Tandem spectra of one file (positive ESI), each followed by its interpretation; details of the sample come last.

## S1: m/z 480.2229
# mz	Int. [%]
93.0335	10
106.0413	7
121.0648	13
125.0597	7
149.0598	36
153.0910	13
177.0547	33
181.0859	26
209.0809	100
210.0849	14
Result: C24H34NO9+; most likely C24H30O9 as [M+NH4]+. No structure assigned. Elutes at 2.4 min.
Annotated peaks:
m/z 209.0809 C11H13O4+
m/z 181.0859 C10H13O3+
m/z 177.0547 C10H9O3+
m/z 153.0910 C9H13O2+
m/z 149.0598 C9H9O2+
m/z 125.0597 C7H9O2+
m/z 121.0648 C8H9O+
m/z 93.0335 C6H5O+

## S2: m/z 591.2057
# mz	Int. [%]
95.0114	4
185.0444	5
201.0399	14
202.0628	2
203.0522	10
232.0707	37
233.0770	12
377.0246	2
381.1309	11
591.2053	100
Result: C27H36NaO13+; most likely C27H36O13 as [M+Na]+. No structure assigned. Elutes at 2.5 min.
Structure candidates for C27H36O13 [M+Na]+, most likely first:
46% Guaiacylglycerol beta-sinapyl ether 7-O-glucoside, COc1cc(C(OC2OC(CO)C(O)C(O)C2O)C(CO)Oc2c(OC)cc(C=CCO)cc2OC)ccc1O
13% COc1cc(C=CCO)ccc1OC(CO)C(OC1OC(CO)C(O)C(O)C1O)c1cc(OC)c(O)c(OC)c1
6% Citrusin B, COc1cc(C(O)C(CO)Oc2c(OC)cc(C=CCO)cc2OC)ccc1OC1OC(CO)C(O)C(O)C1O
35% none of these
Annotated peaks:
m/z 591.2053 C27H36NaO13+ (precursor)
m/z 381.1309 C20H22NaO6+
m/z 232.0707 C11H13NaO4+•
m/z 203.0522 C6H12NaO6+
m/z 201.0399 C8H9O6+
m/z 185.0444 C8H9O5+
m/z 95.0114 C3H4NaO2+

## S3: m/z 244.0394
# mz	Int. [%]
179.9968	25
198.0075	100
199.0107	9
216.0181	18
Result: No annotation. Elutes at 2.6 min.

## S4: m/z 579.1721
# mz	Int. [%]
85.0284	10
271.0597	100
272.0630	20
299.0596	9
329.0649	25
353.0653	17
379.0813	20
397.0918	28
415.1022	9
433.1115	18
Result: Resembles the [M+H]+ spectrum of Kaempferol-3-O-glucosyl(1-2)rhamnoside (CC1OC(Oc2c(-c3ccc(O)cc3)oc3cc(O)cc(O)c3c2=O)C(OC2OC(CO)C(O)C(O)C2O)C(O)C1O, m/z 595.1657); the precursor differs by -O. That gives C27H30O14 ([M+H]+). The link is tentative. Elutes at 2.7 min.
Annotated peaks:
m/z 433.1115 C21H21O10+
m/z 415.1022 C21H19O9+
m/z 397.0918 C21H17O8+
m/z 353.0653 C19H13O7+
m/z 329.0649 C17H13O7+
m/z 271.0597 C15H11O5+
m/z 85.0284 C4H5O2+

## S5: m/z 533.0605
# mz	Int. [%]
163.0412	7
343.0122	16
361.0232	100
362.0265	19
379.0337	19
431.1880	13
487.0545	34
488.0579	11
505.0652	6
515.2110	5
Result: Unknown. Elutes at 2.8 min.

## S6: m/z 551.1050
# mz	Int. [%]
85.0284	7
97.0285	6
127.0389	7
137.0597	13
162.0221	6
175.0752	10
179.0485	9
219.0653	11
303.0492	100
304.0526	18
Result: Formula C24H22O15, ion [M+H]+. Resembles Quercetin 3-O-malonylglucoside (O=C(O)CC(=O)OCC1OC(Oc2c(-c3ccc(O)c(O)c3)oc3cc(O)cc(O)c3c2=O)C(O)C(O)C1O) but not peak for peak; possibly an isomer. Belongs to Flavonoids. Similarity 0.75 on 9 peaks. Elutes at 2.8 min.
Annotated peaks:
m/z 303.0492 C15H11O7+
m/z 127.0389 C6H7O3+
m/z 97.0285 C5H5O2+
m/z 85.0284 C4H5O2+

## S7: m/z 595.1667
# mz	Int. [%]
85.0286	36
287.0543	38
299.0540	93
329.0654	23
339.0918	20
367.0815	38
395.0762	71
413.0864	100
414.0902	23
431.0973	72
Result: Composition C27H31O15+; not identified further. Elutes at 2.8 min.
Annotated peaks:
m/z 431.0973 C21H19O10+
m/z 413.0864 C21H17O9+
m/z 367.0815 C20H15O7+
m/z 339.0918 C12H19O11+
m/z 329.0654 C17H13O7+
m/z 299.0540 C16H11O6+
m/z 287.0543 C15H11O6+
m/z 85.0286 C4H5O2+

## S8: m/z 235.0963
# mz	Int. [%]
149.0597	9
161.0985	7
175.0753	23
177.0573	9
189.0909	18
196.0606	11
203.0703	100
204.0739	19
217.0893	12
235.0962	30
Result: C13H15O4+; most likely C13H14O4 as [M+H]+. No structure assigned. Elutes at 2.9 min.
Annotated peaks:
m/z 235.0962 C13H15O4+ (precursor)
m/z 203.0703 C12H11O3+
m/z 189.0909 C12H13O2+
m/z 175.0753 C11H11O2+
m/z 149.0597 C9H9O2+

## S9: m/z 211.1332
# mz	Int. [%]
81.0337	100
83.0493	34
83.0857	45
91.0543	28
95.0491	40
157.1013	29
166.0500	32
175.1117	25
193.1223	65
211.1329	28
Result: Composition C12H19O3+; not identified further. Elutes at 3.0 min.
Annotated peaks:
m/z 211.1329 C12H19O3+ (precursor)
m/z 193.1223 C12H17O2+
m/z 175.1117 C12H15O+
m/z 157.1013 C12H13+
m/z 95.0491 C6H7O+
m/z 91.0543 C7H7+
m/z 83.0857 C6H11+
m/z 83.0493 C5H7O+
m/z 81.0337 C5H5O+

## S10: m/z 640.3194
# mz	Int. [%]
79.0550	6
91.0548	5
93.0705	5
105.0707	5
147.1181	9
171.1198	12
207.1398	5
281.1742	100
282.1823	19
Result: C28H50NO15+; most likely C28H46O15 as [M+NH4]+. No structure assigned. Elutes at 3.1 min.
Annotated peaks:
m/z 282.1823 C16H26O4+•
m/z 281.1742 C16H25O4+
m/z 105.0707 C8H9+
m/z 93.0705 C7H9+
m/z 91.0548 C7H7+
m/z 79.0550 C6H7+

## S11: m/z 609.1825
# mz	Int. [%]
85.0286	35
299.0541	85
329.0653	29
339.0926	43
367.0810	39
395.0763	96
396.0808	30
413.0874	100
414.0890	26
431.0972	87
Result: C28H33O15+; most likely C28H32O15 as [M+H]+. No structure assigned. Elutes at 3.2 min.
Annotated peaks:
m/z 431.0972 C21H19O10+
m/z 413.0874 C21H17O9+
m/z 367.0810 C20H15O7+
m/z 339.0926 C12H19O11+
m/z 329.0653 C17H13O7+
m/z 299.0541 C16H11O6+
m/z 85.0286 C4H5O2+

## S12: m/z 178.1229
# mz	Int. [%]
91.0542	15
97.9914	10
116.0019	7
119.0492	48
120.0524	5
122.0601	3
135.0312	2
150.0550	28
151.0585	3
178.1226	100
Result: Composition C11H16NO+; not identified further. Elutes at 3.8 min.
Annotated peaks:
m/z 178.1226 C11H16NO+ (precursor)
m/z 122.0601 C7H8NO+
m/z 119.0492 C8H7O+
m/z 91.0542 C7H7+

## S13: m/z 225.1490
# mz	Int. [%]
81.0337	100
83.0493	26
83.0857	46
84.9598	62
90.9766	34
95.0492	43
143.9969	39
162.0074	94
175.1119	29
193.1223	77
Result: C13H21O3+; most likely C13H20O3 as [M+H]+. No structure assigned. Elutes at 3.8 min.
Structure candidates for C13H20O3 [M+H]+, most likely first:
35% methyl 8-(furan-2-yl)octanoate, COC(=O)CCCCCCCc1ccco1
65% none of these
Annotated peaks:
m/z 193.1223 C12H17O2+
m/z 175.1119 C12H15O+
m/z 95.0492 C6H7O+
m/z 83.0857 C6H11+
m/z 83.0493 C5H7O+
m/z 81.0337 C5H5O+

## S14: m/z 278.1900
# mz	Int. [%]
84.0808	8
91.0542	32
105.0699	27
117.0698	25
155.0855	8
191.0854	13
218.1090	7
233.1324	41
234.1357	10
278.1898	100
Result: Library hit: Amitriptyline; C20H23N; [M+H]+; CN(C)CCC=C1c2ccccc2CCc2ccccc21. Belongs to Benzenoids / Dibenzocycloheptenes. Elutes at 3.8 min.
Annotated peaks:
m/z 278.1898 C20H24N+ (precursor)
m/z 233.1324 C18H17+
m/z 218.1090 C17H14+•
m/z 191.0854 C15H11+
m/z 155.0855 C12H11+
m/z 117.0698 C9H9+
m/z 105.0699 C8H9+
m/z 91.0542 C7H7+ benzyl/tropylium
m/z 84.0808 C5H10N+

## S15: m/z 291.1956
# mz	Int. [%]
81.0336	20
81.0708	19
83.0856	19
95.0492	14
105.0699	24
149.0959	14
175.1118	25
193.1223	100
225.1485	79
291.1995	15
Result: Composition C18H27O3+; not identified further. Elutes at 3.8 min.
Annotated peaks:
m/z 225.1485 C13H21O3+
m/z 193.1223 C12H17O2+
m/z 175.1118 C12H15O+
m/z 149.0959 C10H13O+
m/z 105.0699 C8H9+
m/z 95.0492 C6H7O+
m/z 83.0856 C6H11+
m/z 81.0708 C6H9+
m/z 81.0336 C5H5O+

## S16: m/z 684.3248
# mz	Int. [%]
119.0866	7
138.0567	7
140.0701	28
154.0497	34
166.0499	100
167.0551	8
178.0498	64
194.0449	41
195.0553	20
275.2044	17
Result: No annotation. Elutes at 3.8 min.

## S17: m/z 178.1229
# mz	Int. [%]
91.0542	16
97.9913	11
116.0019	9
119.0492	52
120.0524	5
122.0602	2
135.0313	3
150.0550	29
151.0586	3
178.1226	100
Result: Composition C11H16NO+; not identified further. Elutes at 4.0 min.
Annotated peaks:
m/z 178.1226 C11H16NO+ (precursor)
m/z 122.0602 C7H8NO+
m/z 119.0492 C8H7O+
m/z 91.0542 C7H7+

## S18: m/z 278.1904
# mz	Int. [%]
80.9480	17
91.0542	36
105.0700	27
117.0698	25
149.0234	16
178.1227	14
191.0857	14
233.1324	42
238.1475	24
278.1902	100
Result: Composition C20H24N+; not identified further. Class: Dibenzocycloheptenes. Elutes at 4.0 min.
Annotated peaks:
m/z 278.1902 C20H24N+ (precursor)
m/z 233.1324 C18H17+
m/z 191.0857 C15H11+
m/z 117.0698 C9H9+
m/z 105.0700 C8H9+
m/z 91.0542 C7H7+

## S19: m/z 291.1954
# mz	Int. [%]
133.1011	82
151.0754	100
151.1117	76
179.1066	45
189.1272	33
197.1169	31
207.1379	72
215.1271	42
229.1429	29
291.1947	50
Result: Composition C18H27O3+; not identified further. Elutes at 4.0 min.
Annotated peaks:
m/z 291.1947 C18H27O3+ (precursor)
m/z 207.1379 C13H19O2+
m/z 197.1169 C11H17O3+
m/z 189.1272 C13H17O+
m/z 179.1066 C11H15O2+
m/z 151.1117 C10H15O+
m/z 151.0754 C9H11O2+
m/z 133.1011 C10H13+

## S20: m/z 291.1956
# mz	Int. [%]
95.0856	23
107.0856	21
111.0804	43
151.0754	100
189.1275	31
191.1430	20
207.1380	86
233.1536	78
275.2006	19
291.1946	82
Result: Composition C18H27O3+; not identified further. Elutes at 4.1 min.
Annotated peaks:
m/z 291.1946 C18H27O3+ (precursor)
m/z 233.1536 C15H21O2+
m/z 207.1380 C13H19O2+
m/z 191.1430 C13H19O+
m/z 189.1275 C13H17O+
m/z 151.0754 C9H11O2+
m/z 111.0804 C7H11O+
m/z 107.0856 C8H11+
m/z 95.0856 C7H11+

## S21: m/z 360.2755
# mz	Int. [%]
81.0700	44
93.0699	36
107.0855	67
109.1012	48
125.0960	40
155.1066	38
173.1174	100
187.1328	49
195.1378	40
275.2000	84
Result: C19H38NO5+; most likely C19H34O5 as [M+NH4]+. No structure assigned. Class: Fatty Acyls. Elutes at 4.2 min.
Annotated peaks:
m/z 275.2000 C18H27O2+
m/z 195.1378 C12H19O2+
m/z 187.1328 C10H19O3+
m/z 173.1174 C9H17O3+
m/z 155.1066 C9H15O2+
m/z 125.0960 C8H13O+
m/z 109.1012 C8H13+
m/z 107.0855 C8H11+
m/z 93.0699 C7H9+
m/z 81.0700 C6H9+

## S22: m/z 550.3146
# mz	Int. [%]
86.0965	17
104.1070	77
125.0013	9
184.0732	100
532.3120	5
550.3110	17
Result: Composition C26H49NO9P+; not identified further. Class: Glycerophospholipids. Elutes at 4.2 min.
Annotated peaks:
m/z 550.3110 C26H49NO9P+ (precursor)
m/z 184.0732 C5H15NO4P+
m/z 104.1070 C5H14NO+
m/z 86.0965 C5H12N+

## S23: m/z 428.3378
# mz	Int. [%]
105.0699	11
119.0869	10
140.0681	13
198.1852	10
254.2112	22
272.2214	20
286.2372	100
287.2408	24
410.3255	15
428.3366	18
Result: Ion formula probably C24H46NO5+. Elutes at 4.3 min.
Annotated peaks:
m/z 428.3366 C24H46NO5+ (precursor)
m/z 410.3255 C24H44NO4+
m/z 286.2372 C16H32NO3+
m/z 272.2214 C15H30NO3+
m/z 254.2112 C15H28NO2+
m/z 198.1852 C12H24NO+
m/z 105.0699 C8H9+

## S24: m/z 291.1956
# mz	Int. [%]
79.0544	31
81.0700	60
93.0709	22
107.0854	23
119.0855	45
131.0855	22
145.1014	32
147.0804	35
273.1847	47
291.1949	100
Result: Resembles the [M+H-2H2O]+ spectrum of FA 18:2;O3 (m/z 293.2111); the precursor differs by -H2. That gives C18H27O3+. The formula is firmer than the structure. Elutes at 4.4 min.
Annotated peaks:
m/z 291.1949 C18H27O3+ (precursor)
m/z 273.1847 C18H25O2+
m/z 147.0804 C10H11O+
m/z 145.1014 C11H13+
m/z 131.0855 C10H11+
m/z 119.0855 C9H11+
m/z 107.0854 C8H11+
m/z 93.0709 C7H9+
m/z 81.0700 C6H9+
m/z 79.0544 C6H7+

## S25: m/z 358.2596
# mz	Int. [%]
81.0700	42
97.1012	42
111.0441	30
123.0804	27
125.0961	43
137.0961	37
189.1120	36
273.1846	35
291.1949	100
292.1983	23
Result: C19H36NO5+; most likely C19H32O5 as [M+NH4]+. No structure assigned. Elutes at 4.4 min.
Annotated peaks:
m/z 291.1949 C18H27O3+
m/z 273.1846 C18H25O2+
m/z 189.1120 C9H17O4+
m/z 137.0961 C9H13O+
m/z 125.0961 C8H13O+
m/z 123.0804 C8H11O+
m/z 111.0441 C6H7O2+
m/z 97.1012 C7H13+
m/z 81.0700 C6H9+

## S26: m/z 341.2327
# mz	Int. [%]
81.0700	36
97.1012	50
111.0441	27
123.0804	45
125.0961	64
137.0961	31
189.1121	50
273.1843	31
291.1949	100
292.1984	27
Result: Composition C19H33O5+; not identified further. Elutes at 4.4 min.
Annotated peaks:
m/z 291.1949 C18H27O3+
m/z 273.1843 C18H25O2+
m/z 189.1121 C9H17O4+
m/z 137.0961 C9H13O+
m/z 125.0961 C8H13O+
m/z 123.0804 C8H11O+
m/z 111.0441 C6H7O2+
m/z 97.1012 C7H13+
m/z 81.0700 C6H9+

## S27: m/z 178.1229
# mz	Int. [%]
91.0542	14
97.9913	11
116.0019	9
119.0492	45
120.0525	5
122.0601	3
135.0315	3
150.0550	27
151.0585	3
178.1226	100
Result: Composition C11H16NO+; not identified further. Elutes at 4.4 min.
Annotated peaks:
m/z 178.1226 C11H16NO+ (precursor)
m/z 122.0601 C7H8NO+
m/z 119.0492 C8H7O+
m/z 91.0542 C7H7+

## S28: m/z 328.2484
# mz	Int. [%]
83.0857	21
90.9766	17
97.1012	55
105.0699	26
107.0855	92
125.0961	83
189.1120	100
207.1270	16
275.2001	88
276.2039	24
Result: C18H34NO4+; most likely C18H30O4 as [M+NH4]+. No structure assigned. Elutes at 4.4 min.
Annotated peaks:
m/z 275.2001 C18H27O2+
m/z 189.1120 C9H17O4+
m/z 125.0961 C8H13O+
m/z 107.0855 C8H11+
m/z 105.0699 C8H9+
m/z 97.1012 C7H13+
m/z 83.0857 C6H11+

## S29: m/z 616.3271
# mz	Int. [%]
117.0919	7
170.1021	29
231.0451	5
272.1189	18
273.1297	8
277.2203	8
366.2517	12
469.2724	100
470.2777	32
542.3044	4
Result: Unknown. Elutes at 4.5 min.

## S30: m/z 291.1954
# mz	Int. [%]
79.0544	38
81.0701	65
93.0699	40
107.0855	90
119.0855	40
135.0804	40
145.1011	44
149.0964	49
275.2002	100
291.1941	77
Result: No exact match. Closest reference: FA 18:2;O3 ([M+H-2H2O]+ 293.2111), shifted by -2.0157 (-H2). That gives C18H27O3+. The link is tentative. May be an in-source fragment of S26. Elutes at 4.5 min.
Annotated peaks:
m/z 291.1941 C18H27O3+ (precursor)
m/z 149.0964 C10H13O+
m/z 145.1011 C11H13+
m/z 135.0804 C9H11O+
m/z 119.0855 C9H11+
m/z 107.0855 C8H11+
m/z 93.0699 C7H9+
m/z 81.0701 C6H9+
m/z 79.0544 C6H7+

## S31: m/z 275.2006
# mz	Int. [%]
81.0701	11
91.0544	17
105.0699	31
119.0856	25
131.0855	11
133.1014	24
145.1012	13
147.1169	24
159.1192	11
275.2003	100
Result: Composition C18H27O2+; not identified further. Class: Fatty Acyls. Elutes at 4.5 min.
Annotated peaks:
m/z 275.2003 C18H27O2+ (precursor)
m/z 147.1169 C11H15+
m/z 145.1012 C11H13+
m/z 133.1014 C10H13+
m/z 131.0855 C10H11+
m/z 119.0856 C9H11+
m/z 105.0699 C8H9+
m/z 91.0544 C7H7+
m/z 81.0701 C6H9+

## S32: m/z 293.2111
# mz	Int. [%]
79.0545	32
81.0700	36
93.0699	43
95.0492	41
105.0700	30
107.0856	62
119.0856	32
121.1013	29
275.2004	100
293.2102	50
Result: Composition C18H29O3+; not identified further. Elutes at 4.6 min.
Annotated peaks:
m/z 293.2102 C18H29O3+ (precursor)
m/z 275.2004 C18H27O2+
m/z 121.1013 C9H13+
m/z 119.0856 C9H11+
m/z 107.0856 C8H11+
m/z 105.0700 C8H9+
m/z 95.0492 C6H7O+
m/z 93.0699 C7H9+
m/z 81.0700 C6H9+
m/z 79.0545 C6H7+

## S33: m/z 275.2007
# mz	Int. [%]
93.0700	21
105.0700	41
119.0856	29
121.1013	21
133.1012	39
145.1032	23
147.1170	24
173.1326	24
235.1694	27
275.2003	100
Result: Composition C18H27O2+; not identified further. Class: Fatty Acyls. Elutes at 4.6 min.
Annotated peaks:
m/z 275.2003 C18H27O2+ (precursor)
m/z 235.1694 C15H23O2+
m/z 173.1326 C13H17+
m/z 147.1170 C11H15+
m/z 133.1012 C10H13+
m/z 121.1013 C9H13+
m/z 119.0856 C9H11+
m/z 105.0700 C8H9+
m/z 93.0700 C7H9+

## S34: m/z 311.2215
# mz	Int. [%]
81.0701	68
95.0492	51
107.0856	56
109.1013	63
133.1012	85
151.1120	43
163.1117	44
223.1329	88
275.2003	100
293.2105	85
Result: Composition C18H31O4+; not identified further. Elutes at 4.6 min.
Annotated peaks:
m/z 293.2105 C18H29O3+
m/z 275.2003 C18H27O2+
m/z 223.1329 C13H19O3+
m/z 163.1117 C11H15O+
m/z 151.1120 C10H15O+
m/z 133.1012 C10H13+
m/z 109.1013 C8H13+
m/z 107.0856 C8H11+
m/z 95.0492 C6H7O+
m/z 81.0701 C6H9+

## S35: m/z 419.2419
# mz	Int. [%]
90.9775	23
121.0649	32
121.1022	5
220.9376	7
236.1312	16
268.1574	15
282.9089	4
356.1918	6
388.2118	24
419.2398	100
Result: Unassigned. Elutes at 4.6 min.

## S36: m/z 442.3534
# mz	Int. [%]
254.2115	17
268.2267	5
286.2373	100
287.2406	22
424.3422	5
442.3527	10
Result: Ion formula probably C25H48NO5+. Elutes at 4.7 min.
Annotated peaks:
m/z 442.3527 C25H48NO5+ (precursor)
m/z 424.3422 C25H46NO4+
m/z 286.2373 C16H32NO3+
m/z 268.2267 C16H30NO2+
m/z 254.2115 C15H28NO2+

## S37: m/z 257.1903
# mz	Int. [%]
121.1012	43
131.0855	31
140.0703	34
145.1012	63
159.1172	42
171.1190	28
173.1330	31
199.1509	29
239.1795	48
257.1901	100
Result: Composition C18H25O+; not identified further. Another ion of the same compound would help confirm this. Elutes at 4.7 min.
Annotated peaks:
m/z 257.1901 C18H25O+ (precursor)
m/z 239.1795 C18H23+
m/z 173.1330 C13H17+
m/z 159.1172 C12H15+
m/z 145.1012 C11H13+
m/z 131.0855 C10H11+
m/z 121.1012 C9H13+

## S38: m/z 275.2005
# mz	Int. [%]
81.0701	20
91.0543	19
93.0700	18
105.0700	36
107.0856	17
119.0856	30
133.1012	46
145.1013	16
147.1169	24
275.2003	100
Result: Composition C18H27O2+; not identified further. Class: Fatty Acyls. Elutes at 4.7 min.
Annotated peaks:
m/z 275.2003 C18H27O2+ (precursor)
m/z 147.1169 C11H15+
m/z 145.1013 C11H13+
m/z 133.1012 C10H13+
m/z 119.0856 C9H11+
m/z 107.0856 C8H11+
m/z 105.0700 C8H9+
m/z 93.0700 C7H9+
m/z 91.0543 C7H7+
m/z 81.0701 C6H9+

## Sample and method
Sample origin: Zea mays with Bacillus subtilis
Instrument: Q-Exactive
Study design: Corn tissue was incubated with Bacillus subtilis and compared with untreated control corn. Plant tissues were dissected and extracted with methanol for untargeted LC-MS/MS profiling, with samples arranged in multi-well plates.
Preparation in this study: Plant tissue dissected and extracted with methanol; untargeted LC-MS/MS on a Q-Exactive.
Treatment: Bacillus subtilis inoculation
Material: corn plant tissue
Extract: methanol
Project: Corn-Bacillus Interaction V
MassIVE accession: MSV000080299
